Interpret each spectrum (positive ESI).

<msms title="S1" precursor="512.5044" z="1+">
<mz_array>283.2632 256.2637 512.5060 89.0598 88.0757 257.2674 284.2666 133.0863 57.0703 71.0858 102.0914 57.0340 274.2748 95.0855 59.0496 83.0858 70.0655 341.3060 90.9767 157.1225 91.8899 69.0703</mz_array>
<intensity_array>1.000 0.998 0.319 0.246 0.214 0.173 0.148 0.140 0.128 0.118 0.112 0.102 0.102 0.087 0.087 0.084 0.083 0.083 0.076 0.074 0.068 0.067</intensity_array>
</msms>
Ion formula C32H66NO3+; adduct and structure open. Elutes at 6.9 min.
Peaks:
  57.0340 = C3H5O+
  57.0703 = C4H9+
  59.0496 = C3H7O+
  69.0703 = C5H9+
  70.0655 = C4H8N+
  71.0858 = C5H11+
  83.0858 = C6H11+
  88.0757 = C4H10NO+
  95.0855 = C7H11+
  102.0914 = C5H12NO+
  157.1225 = C9H17O2+
  256.2637 = C16H34NO+
  274.2748 = C16H36NO2+
  283.2632 = C18H35O2+
  341.3060 = C21H41O3+
  512.5060 = C32H66NO3+ precursor

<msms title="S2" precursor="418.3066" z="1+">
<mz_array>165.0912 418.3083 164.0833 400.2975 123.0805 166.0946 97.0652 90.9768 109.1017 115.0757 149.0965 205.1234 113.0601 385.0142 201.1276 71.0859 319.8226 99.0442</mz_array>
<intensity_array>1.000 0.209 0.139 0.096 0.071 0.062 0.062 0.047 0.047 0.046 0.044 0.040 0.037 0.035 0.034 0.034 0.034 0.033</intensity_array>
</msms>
Best formula C24H39N3O3 as [M+H]+; not identified further. Elutes at 6.5 min.
Peaks:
  97.0652 = C6H9O+
  109.1017 = C8H13+
  115.0757 = C6H11O2+
  123.0805 = C8H11O+
  149.0965 = C10H13O+
  164.0833 = C10H12O2+•
  165.0912 = C10H13O2+
  205.1234 = C13H17O2+
  400.2975 = C24H38N3O2+
  418.3083 = C24H40N3O3+ precursor

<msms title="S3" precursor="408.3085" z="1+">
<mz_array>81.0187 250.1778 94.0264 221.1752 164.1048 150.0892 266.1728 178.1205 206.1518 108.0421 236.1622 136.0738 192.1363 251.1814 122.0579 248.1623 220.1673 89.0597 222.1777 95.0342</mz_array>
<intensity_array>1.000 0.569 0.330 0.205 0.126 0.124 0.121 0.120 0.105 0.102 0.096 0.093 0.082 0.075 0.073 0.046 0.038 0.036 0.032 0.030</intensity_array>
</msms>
Unassigned. Elutes at 7.0 min.

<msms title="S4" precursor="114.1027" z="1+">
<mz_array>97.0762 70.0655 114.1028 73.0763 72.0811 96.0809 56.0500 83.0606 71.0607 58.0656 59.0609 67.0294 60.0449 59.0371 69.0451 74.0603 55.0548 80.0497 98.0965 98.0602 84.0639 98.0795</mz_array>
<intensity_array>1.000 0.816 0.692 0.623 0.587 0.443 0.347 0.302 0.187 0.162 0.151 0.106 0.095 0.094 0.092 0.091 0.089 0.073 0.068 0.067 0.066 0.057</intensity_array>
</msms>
Ion formula C5H12N3+; adduct and structure open. Elutes at 8.2 min.
Peaks:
  55.0548 = C4H7+
  56.0500 = C3H6N+
  58.0656 = C3H8N+
  59.0609 = C2H7N2+
  69.0451 = C3H5N2+
  70.0655 = C4H8N+
  71.0607 = C3H7N2+
  72.0811 = C4H10N+
  73.0763 = C3H9N2+
  83.0606 = C4H7N2+
  97.0762 = C5H9N2+
  114.1028 = C5H12N3+ precursor

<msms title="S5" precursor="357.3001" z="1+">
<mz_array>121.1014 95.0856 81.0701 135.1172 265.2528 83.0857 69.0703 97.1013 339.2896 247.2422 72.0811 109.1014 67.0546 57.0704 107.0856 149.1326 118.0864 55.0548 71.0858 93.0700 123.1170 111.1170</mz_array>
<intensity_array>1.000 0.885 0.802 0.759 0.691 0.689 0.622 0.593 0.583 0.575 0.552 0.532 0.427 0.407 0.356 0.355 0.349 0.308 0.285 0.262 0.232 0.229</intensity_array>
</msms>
Lipid MG 18:1 (C21H40O4, [M+H]+); chains and positions are not fixed. Elutes at 6.7 min.
Peaks:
  55.0548 = C4H7+
  57.0704 = C4H9+
  67.0546 = C5H7+
  69.0703 = C5H9+
  71.0858 = C5H11+
  81.0701 = C6H9+
  83.0857 = C6H11+
  93.0700 = C7H9+
  95.0856 = C7H11+
  97.1013 = C7H13+
  107.0856 = C8H11+
  109.1014 = C8H13+
  111.1170 = C8H15+
  121.1014 = C9H13+
  123.1170 = C9H15+
  135.1172 = C10H15+
  149.1326 = C11H17+
  247.2422 = C18H31+
  265.2528 = C18H33O+
  339.2896 = C21H39O3+

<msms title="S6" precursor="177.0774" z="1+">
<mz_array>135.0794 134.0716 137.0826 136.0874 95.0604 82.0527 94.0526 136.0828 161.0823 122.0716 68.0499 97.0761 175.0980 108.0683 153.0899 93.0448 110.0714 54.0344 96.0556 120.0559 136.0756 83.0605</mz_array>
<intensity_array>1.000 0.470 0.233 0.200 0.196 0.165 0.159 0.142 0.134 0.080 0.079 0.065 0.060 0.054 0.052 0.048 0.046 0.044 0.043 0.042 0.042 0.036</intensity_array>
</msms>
Ion formula probably C8H9N4O+. Elutes at 8.2 min.
Peaks:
  54.0344 = C3H4N+
  68.0499 = C4H6N+
  93.0448 = C5H5N2+
  94.0526 = C5H6N2+•
  95.0604 = C5H7N2+
  110.0714 = C5H8N3+
  120.0559 = C6H6N3+
  122.0716 = C6H8N3+
  134.0716 = C7H8N3+
  135.0794 = C7H9N3+•

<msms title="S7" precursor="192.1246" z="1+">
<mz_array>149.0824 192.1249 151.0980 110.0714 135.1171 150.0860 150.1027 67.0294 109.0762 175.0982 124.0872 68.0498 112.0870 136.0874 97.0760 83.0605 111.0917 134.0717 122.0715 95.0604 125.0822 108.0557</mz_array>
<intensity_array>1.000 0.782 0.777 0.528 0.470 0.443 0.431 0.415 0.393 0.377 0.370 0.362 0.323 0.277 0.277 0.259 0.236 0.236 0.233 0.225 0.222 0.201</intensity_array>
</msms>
Ion formula probably C9H14N5+. Elutes at 7.7 min.
Peaks:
  67.0294 = C3H3N2+
  68.0498 = C4H6N+
  83.0605 = C4H7N2+
  95.0604 = C5H7N2+
  97.0760 = C5H9N2+
  108.0557 = C5H6N3+
  109.0762 = C6H9N2+
  110.0714 = C5H8N3+
  111.0917 = C6H11N2+
  112.0870 = C5H10N3+
  122.0715 = C6H8N3+
  124.0872 = C6H10N3+
  125.0822 = C5H9N4+
  134.0717 = C7H8N3+
  136.0874 = C7H10N3+
  149.0824 = C7H9N4+
  150.1027 = C8H12N3+
  151.0980 = C7H11N4+
  175.0982 = C9H11N4+
  192.1249 = C9H14N5+ precursor

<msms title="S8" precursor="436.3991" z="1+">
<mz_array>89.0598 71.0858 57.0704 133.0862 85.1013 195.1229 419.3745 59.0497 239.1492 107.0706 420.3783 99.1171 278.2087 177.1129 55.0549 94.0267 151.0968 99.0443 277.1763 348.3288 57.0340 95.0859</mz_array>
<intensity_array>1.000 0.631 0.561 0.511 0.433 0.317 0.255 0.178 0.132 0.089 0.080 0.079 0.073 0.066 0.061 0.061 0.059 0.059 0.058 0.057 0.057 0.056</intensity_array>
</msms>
Ion C24H54NO5+, likely [M+NH4]+ of C24H50O5; structure open. Likely class: Organooxygen compounds. Elutes at 7.3 min.
Peaks:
  55.0549 = C4H7+
  57.0340 = C3H5O+
  57.0704 = C4H9+
  59.0497 = C3H7O+
  71.0858 = C5H11+
  85.1013 = C6H13+
  95.0859 = C7H11+
  99.0443 = C5H7O2+
  99.1171 = C7H15+
  107.0706 = C4H11O3+
  151.0968 = C6H15O4+
  195.1229 = C8H19O5+
  419.3745 = C24H51O5+
Ranked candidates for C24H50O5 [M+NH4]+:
  2-[2-[2-(2-hexadecoxyethoxy)ethoxy]ethoxy]ethanol, CCCCCCCCCCCCCCCCOCCOCCOCCOCCO: 43%
  none of these: 57%

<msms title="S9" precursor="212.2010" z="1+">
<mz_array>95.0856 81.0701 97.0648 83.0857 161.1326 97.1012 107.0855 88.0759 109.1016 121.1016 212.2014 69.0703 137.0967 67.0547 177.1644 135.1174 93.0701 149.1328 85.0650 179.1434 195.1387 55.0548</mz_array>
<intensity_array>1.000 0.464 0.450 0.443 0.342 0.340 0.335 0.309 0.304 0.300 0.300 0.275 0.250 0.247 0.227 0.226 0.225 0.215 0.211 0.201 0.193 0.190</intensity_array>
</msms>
Ion formula C13H26NO+; adduct and structure open. Elutes at 6.7 min.
Peaks:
  55.0548 = C4H7+
  67.0547 = C5H7+
  69.0703 = C5H9+
  81.0701 = C6H9+
  83.0857 = C6H11+
  85.0650 = C5H9O+
  88.0759 = C4H10NO+
  93.0701 = C7H9+
  95.0856 = C7H11+
  97.0648 = C6H9O+
  97.1012 = C7H13+
  107.0855 = C8H11+
  109.1016 = C8H13+
  135.1174 = C10H15+
  149.1328 = C11H17+
  177.1644 = C13H21+
  212.2014 = C13H26NO+ precursor

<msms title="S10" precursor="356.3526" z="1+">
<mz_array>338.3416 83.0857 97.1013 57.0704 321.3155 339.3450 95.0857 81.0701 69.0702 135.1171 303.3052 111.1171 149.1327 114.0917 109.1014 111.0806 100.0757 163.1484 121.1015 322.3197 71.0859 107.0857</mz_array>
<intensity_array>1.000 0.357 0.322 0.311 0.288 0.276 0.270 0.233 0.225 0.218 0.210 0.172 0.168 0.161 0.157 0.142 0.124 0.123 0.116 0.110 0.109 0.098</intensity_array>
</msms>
Ion formula C22H46NO2+; adduct and structure open. Likely class: Fatty Acyls. Elutes at 6.5 min.
Peaks:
  57.0704 = C4H9+
  69.0702 = C5H9+
  71.0859 = C5H11+
  81.0701 = C6H9+
  83.0857 = C6H11+
  95.0857 = C7H11+
  97.1013 = C7H13+
  100.0757 = C5H10NO+
  107.0857 = C8H11+
  109.1014 = C8H13+
  111.0806 = C7H11O+
  111.1171 = C8H15+
  114.0917 = C6H12NO+
  121.1015 = C9H13+
  135.1171 = C10H15+
  149.1327 = C11H17+
  163.1484 = C12H19+
  303.3052 = C22H39+
  321.3155 = C22H41O+
  338.3416 = C22H44NO+

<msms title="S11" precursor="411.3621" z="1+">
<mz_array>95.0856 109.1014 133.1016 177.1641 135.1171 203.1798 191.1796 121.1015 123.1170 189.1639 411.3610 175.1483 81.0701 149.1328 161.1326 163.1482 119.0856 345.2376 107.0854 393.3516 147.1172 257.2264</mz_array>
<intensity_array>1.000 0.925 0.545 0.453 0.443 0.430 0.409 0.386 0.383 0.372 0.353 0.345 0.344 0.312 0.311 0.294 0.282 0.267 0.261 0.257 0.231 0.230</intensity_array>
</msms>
Ion formula C29H47O+; adduct and structure open. Likely class: Prenol lipids. Elutes at 6.7 min.
Peaks:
  81.0701 = C6H9+
  95.0856 = C7H11+
  107.0854 = C8H11+
  109.1014 = C8H13+
  119.0856 = C9H11+
  121.1015 = C9H13+
  123.1170 = C9H15+
  133.1016 = C10H13+
  135.1171 = C10H15+
  147.1172 = C11H15+
  149.1328 = C11H17+
  161.1326 = C12H17+
  163.1482 = C12H19+
  175.1483 = C13H19+
  177.1641 = C13H21+
  189.1639 = C14H21+
  191.1796 = C14H23+
  203.1798 = C15H23+
  257.2264 = C19H29+
  393.3516 = C29H45+
  411.3610 = C29H47O+ precursor

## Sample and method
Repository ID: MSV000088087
